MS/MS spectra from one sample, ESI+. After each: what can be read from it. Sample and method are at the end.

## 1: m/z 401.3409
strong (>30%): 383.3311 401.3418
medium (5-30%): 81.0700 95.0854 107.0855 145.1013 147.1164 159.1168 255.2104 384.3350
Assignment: Ion formula C27H45O2+; adduct and structure open. Class: Steroids and steroid derivatives. Retention time: 5.9 min.
Fragment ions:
- 401.3418 C27H45O2+ (precursor)
- 383.3311 C27H43O+ (H2O lost)
- 255.2104 C19H27+
- 159.1168 C12H15+
- 147.1164 C11H15+
- 145.1013 C11H13+
- 107.0855 C8H11+
- 95.0854 C7H11+
- 81.0700 C6H9+

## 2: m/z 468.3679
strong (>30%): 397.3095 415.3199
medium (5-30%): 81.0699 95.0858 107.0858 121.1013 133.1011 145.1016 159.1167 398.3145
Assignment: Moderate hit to trihydroxycholestanoic acid, CC(CCCC(C)C1CCC2C3C(O)CC4CC(O)CCC4(C)C3CC(O)C12C)C(=O)O; C27H46O5 as [M+NH4]+. The formula is firmer than the structure. Ambiguous: CCC1C(O)C2C(CC(O)C3(C)C(C(C)CC(C)C(=O)O)CCC23)C2(C)CCC(O)CC12 fits too. Retention time: 5.8 min.
Fragment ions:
- 415.3199 C27H43O3+ (2 H2O + NH3 lost)
- 397.3095 C27H41O2+ (H9NO3 lost)
- 159.1167 C12H15+
- 145.1016 C11H13+
- 133.1011 C10H13+
- 121.1013 C9H13+
- 107.0858 C8H11+
- 95.0858 C7H11+
- 81.0699 C6H9+

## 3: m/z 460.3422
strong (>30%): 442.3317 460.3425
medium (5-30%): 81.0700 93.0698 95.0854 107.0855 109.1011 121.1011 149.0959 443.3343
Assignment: Ion formula C28H46NO4+; adduct and structure open. Retention time: 5.9 min.
Fragment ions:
- 460.3425 C28H46NO4+ (precursor)
- 442.3317 C28H44NO3+ (H2O lost)
- 149.0959 C10H13O+
- 121.1011 C9H13+
- 109.1011 C8H13+
- 107.0855 C8H11+
- 95.0854 C7H11+
- 93.0698 C7H9+
- 81.0700 C6H9+

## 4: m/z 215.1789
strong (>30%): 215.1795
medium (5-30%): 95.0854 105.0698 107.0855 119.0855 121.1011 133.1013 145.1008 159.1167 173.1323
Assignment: Ion formula C16H23+; adduct and structure open. Retention time: 5.7 min.
Fragment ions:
- 215.1795 C16H23+ (precursor)
- 173.1323 C13H17+ (C3H6 lost)
- 159.1167 C12H15+ (C4H8 lost)
- 145.1008 C11H13+ (C5H10 lost)
- 133.1013 C10H13+ (C6H10 lost)
- 121.1011 C9H13+ (C7H10 lost)
- 119.0855 C9H11+ (C7H12 lost)
- 107.0855 C8H11+
- 105.0698 C8H9+
- 95.0854 C7H11+

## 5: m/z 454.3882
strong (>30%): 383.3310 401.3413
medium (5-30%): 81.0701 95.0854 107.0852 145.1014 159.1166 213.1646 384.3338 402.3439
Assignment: 5beta-cholestane-3alpha,7alpha,12alpha,26-tetrol, CC(CO)CCCC(C)C1CCC2C3C(O)CC4CC(O)CCC4(C)C3CC(O)C12C or a close isomer (C27H48O4, [M+NH4]+). Class: Steroids and steroid derivatives. Retention time: 5.9 min.
Fragment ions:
- 401.3413 C27H45O2+ (2 H2O + NH3 lost)
- 383.3310 C27H43O+ (H9NO3 lost)
- 213.1646 C16H21+
- 159.1166 C12H15+
- 145.1014 C11H13+
- 107.0852 C8H11+
- 95.0854 C7H11+
- 81.0701 C6H9+
Possible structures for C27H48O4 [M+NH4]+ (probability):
- 5beta-cholestane-3alpha,7alpha,12alpha,26-tetrol, CC(CO)CCCC(C)C1CCC2C3C(O)CC4CC(O)CCC4(C)C3CC(O)C12C, p=42%
- 5beta-Cholestane-3alpha,7alpha,12alpha,23-tetrol, CC(C)CC(O)CC(C)C1CCC2C3C(O)CC4CC(O)CCC4(C)C3CC(O)C12C, p=5%
- Cholestane-3,7,12,25-tetrol, CC(CCCC(C)(C)O)C1CCC2C3C(O)CC4CC(O)CCC4(C)C3CC(O)C12C, p=4%
- 5alpha-Cholestane-3alpha,7alpha,16alpha,26-tetrol, CC(CO)CCCC(C)C1C(O)CC2C3C(O)CC4CC(O)CCC4(C)C3CCC21C, p=4%
- 5beta-cholestane-3alpha,7alpha,12alpha,24-tetrol, CC(C)C(O)CCC(C)C1CCC2C3C(O)CC4CC(O)CCC4(C)C3CC(O)C12C, p=3%
- something else, p=42%

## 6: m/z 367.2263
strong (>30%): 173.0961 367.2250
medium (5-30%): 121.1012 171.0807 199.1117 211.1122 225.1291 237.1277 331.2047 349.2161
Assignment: Ion formula C24H31O3+; adduct and structure open. Class: Steroids and steroid derivatives. Retention time: 5.9 min.
Fragment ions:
- 367.2250 C24H31O3+ (precursor)
- 349.2161 C24H29O2+ (H2O lost)
- 331.2047 C24H27O+ (2 H2O lost)
- 237.1277 C17H17O+
- 211.1122 C15H15O+
- 199.1117 C14H15O+
- 173.0961 C12H13O+
- 171.0807 C12H11O+
- 121.1012 C9H13+

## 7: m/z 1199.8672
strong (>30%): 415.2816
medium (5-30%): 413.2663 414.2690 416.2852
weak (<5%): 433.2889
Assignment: No confident match or formula. Retention time: 5.7 min.

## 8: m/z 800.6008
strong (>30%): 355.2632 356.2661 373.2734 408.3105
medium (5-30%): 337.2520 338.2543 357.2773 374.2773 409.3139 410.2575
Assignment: No annotation. Retention time: 5.7 min.

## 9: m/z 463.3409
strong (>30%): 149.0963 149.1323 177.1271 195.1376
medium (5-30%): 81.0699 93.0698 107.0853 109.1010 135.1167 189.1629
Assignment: Best ion formula, uncertain: C28H47O5+. Retention time: 5.8 min.
Fragment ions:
- 195.1376 C12H19O2+
- 189.1629 C14H21+
- 177.1271 C12H17O+
- 149.1323 C11H17+
- 149.0963 C10H13O+
- 135.1167 C10H15+
- 109.1010 C8H13+
- 107.0853 C8H11+
- 93.0698 C7H9+
- 81.0699 C6H9+

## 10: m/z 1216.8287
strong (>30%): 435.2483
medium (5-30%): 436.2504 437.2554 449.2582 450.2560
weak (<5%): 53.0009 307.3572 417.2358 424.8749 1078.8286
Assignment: Unknown. Retention time: 5.7 min.

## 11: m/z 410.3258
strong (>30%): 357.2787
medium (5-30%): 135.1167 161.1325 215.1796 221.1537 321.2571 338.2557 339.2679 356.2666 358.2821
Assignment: [M+NH4]+, C24H40O4, CC(CCC(=O)O)C1CCC2C3CCC4CC(O)CCC4(C)C3CC(O)C12C, Deoxycholic acid [level 2] The spectrum does not separate it from ChenoDeoxyCholic acid (CC(CCC(=O)O)C1CCC2C3C(O)CC4CC(O)CCC4(C)C3CCC12C). Compound class: Lipids and lipid-like molecules / Steroids and steroid derivatives. Retention time: 5.7 min.
Fragment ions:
- 357.2787 C24H37O2+ (2 H2O + NH3 lost)
- 339.2679 C24H35O+ (H9NO3 lost)
- 321.2571 C24H33+ (H11NO4 lost)
- 221.1537 C14H21O2+
- 215.1796 C16H23+
- 161.1325 C12H17+
- 135.1167 C10H15+

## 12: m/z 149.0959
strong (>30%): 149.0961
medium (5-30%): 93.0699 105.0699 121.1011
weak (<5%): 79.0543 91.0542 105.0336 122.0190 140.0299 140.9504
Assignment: Ion formula C10H13O+; adduct and structure open. Retention time: 5.8 min.
Fragment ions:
- 149.0961 C10H13O+ (precursor)
- 121.1011 C9H13+ (CO lost)
- 105.0699 C8H9+ (C2H4O lost)
- 105.0336 C7H5O+ (C3H8 lost)
- 93.0699 C7H9+ (C3H4O lost)
- 91.0542 C7H7+ (C3H6O lost)
- 79.0543 C6H7+ (C4H6O lost)
Possible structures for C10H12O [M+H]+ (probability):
- Mesitaldehyde, Cc1cc(C)c(C=O)c(C)c1, p=8%
- Cuminaldehyde, CC(C)c1ccc(C=O)cc1, p=3%
- 2,4,5-trimethylbenzaldehyde, Cc1cc(C)c(C=O)cc1C, p=3%
- something else, p=86%

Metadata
Sample origin: Rattus norvegicus
MS platform: maXis
Run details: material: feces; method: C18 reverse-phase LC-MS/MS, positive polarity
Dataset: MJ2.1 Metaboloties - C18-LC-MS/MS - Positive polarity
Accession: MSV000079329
